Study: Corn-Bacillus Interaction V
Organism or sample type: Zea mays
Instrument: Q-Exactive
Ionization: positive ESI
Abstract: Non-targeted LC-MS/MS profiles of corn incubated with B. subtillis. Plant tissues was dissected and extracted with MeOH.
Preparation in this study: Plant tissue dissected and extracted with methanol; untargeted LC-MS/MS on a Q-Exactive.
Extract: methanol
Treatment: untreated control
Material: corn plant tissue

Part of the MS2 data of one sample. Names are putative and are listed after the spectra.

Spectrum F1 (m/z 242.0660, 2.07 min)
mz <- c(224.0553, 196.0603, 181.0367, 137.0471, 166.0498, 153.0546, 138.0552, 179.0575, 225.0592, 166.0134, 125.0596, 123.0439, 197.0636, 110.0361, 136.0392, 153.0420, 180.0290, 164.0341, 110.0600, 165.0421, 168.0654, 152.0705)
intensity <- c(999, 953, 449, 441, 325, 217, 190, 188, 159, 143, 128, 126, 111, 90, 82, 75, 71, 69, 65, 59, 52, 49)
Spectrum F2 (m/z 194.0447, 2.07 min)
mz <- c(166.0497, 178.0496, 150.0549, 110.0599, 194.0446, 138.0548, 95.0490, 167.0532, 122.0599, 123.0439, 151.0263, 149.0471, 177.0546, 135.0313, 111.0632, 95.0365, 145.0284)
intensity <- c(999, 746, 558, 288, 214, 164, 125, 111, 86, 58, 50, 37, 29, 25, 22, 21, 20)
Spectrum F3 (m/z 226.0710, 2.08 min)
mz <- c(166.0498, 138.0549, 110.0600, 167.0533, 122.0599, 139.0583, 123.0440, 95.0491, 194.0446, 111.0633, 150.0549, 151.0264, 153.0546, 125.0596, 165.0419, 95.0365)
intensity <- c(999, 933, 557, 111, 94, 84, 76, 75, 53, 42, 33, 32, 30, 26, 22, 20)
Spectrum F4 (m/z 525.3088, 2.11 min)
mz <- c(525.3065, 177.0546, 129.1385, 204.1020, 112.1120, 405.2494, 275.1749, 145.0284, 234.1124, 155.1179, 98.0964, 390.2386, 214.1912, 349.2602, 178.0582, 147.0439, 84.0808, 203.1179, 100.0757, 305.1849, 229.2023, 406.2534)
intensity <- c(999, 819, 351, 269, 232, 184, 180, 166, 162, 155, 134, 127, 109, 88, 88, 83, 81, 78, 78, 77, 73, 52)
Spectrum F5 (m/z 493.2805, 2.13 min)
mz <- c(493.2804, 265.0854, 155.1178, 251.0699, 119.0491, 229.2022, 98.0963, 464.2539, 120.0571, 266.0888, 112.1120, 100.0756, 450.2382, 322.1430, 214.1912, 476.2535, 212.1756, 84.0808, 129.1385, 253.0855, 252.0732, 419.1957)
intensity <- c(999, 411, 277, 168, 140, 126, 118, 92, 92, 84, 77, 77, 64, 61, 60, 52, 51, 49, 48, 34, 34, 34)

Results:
F1 (242.0660): Composition C10H12NO6+; not identified further.
Annotated peaks: 110.0600 C6H8NO+; 123.0439 C7H7O2+; 125.0596 C7H9O2+; 136.0392 C7H6NO2+; 137.0471 C7H7NO2+•; 138.0552 C7H8NO2+; 152.0705 C8H10NO2+; 153.0546 C8H9O3+; 164.0341 C8H6NO3+; 166.0134 C7H4NO4+; 166.0498 C8H8NO3+; 168.0654 C8H10NO3+; 179.0575 C9H9NO3+•; 180.0290 C8H6NO4+; 181.0367 C8H7NO4+•; 196.0603 C9H10NO4+; 224.0553 C10H10NO5+
F2 (194.0447): Composition C9H8NO4+; not identified further.
Annotated peaks: 95.0490 C6H7O+; 110.0599 C6H8NO+; 122.0599 C7H8NO+; 123.0439 C7H7O2+; 138.0548 C7H8NO2+; 150.0549 C8H8NO2+; 166.0497 C8H8NO3+; 194.0446 precursor
F3 (226.0710): Level 3: C10H11NO5 | [M+H]+ | HDMBOA or isomer | COc1ccc2c(c1)OC(O)C(=O)N2OC. (Organoheterocyclic compounds > Benzoxazines).
Annotated peaks: 110.0600 C6H8NO+; 122.0599 C7H8NO+; 138.0549 C7H8NO2+; 150.0549 C8H8NO2+; 166.0498 C8H8NO3+
F4 (525.3088): C29H41N4O5+; most likely C29H40N4O5 as [M+H]+. No structure assigned.
Candidates for C29H40N4O5 [M+H]+, with the chance of each: COc1cc(C=CC(=O)N(CCCNCCCCNCCCN)C(=O)C=Cc2ccc(O)cc2)ccc1O: 0.16; COc1cc(C=CC(=O)N2CCCCNCCCNC(c3ccc(O)cc3)CC(=O)NCCC2)ccc1O (in silico): 0.09; other: 0.75
Annotated peaks: 84.0808 C5H10N+; 98.0964 C6H12N+; 100.0757 C5H10NO+; 112.1120 C7H14N+; 129.1385 C7H17N2+; 145.0284 C9H5O2+; 147.0439 C9H7O2+; 155.1179 C8H15N2O+; 177.0546 C10H9O3+; 203.1179 C12H15N2O+; 204.1020 C12H14NO2+; 214.1912 C11H24N3O+; 229.2023 C11H25N4O+; 234.1124 C13H16NO3+; 275.1749 C16H23N2O2+; 305.1849 C17H25N2O3+; 349.2602 C19H33N4O2+; 390.2386 C21H32N3O4+; 405.2494 C21H33N4O4+; 525.3065 precursor
F5 (493.2805): Composition C28H37N4O4+; not identified further. Class: 2-arylbenzofuran flavonoids. May be an in-source fragment.
Annotated peaks: 84.0808 C5H10N+; 98.0963 C6H12N+; 100.0756 C5H10NO+; 112.1120 C7H14N+; 119.0491 C8H7O+; 120.0571 C8H8O+•; 129.1385 C7H17N2+; 155.1178 C8H15N2O+; 212.1756 C11H22N3O+; 214.1912 C11H24N3O+; 229.2022 C11H25N4O+; 251.0699 C16H11O3+; 253.0855 C16H13O3+; 265.0854 C17H13O3+; 322.1430 C20H20NO3+; 419.1957 C25H27N2O4+; 450.2382 C26H32N3O4+; 464.2539 C27H34N3O4+; 476.2535 C28H34N3O4+; 493.2804 precursor
